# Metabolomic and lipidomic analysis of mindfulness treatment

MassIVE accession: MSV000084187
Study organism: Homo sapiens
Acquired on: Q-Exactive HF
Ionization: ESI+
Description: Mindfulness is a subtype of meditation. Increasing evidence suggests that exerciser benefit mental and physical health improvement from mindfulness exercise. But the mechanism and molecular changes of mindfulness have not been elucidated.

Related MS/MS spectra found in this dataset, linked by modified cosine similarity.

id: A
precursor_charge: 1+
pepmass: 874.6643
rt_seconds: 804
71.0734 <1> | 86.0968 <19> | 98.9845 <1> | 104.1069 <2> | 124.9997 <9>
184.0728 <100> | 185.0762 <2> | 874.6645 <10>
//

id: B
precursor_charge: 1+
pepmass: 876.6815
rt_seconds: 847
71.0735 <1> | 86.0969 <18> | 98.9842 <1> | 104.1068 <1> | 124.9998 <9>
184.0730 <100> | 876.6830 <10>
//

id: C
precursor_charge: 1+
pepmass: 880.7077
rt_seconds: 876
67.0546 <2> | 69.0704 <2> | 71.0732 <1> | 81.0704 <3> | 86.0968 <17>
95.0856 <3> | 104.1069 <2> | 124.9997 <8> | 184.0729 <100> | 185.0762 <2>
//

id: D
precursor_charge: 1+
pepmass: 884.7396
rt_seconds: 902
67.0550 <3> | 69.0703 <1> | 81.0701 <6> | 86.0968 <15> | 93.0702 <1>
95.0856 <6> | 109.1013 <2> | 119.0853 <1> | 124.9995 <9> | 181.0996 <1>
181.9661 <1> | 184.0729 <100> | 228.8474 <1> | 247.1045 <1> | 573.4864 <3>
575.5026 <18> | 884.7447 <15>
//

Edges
A to B: +2.0172, +H2
A to C: +6.0434, +H6
C to D: +4.0319, +H4

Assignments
B: Lipid: PC O-44:6 (C52H94NO7P, [M+H]+). Only the total of carbons and double bonds is known.
A: Level 3: PC O-44:7 | C52H92NO7P | [M+H]+. Only the total of carbons and double bonds is known.
C: Lipid PC O-44:4 (C52H98NO7P, [M+H]+); chains and positions are not fixed.
D: ether phosphatidylcholine; PC O-44:2; C52H102NO7P; [M+H]+.
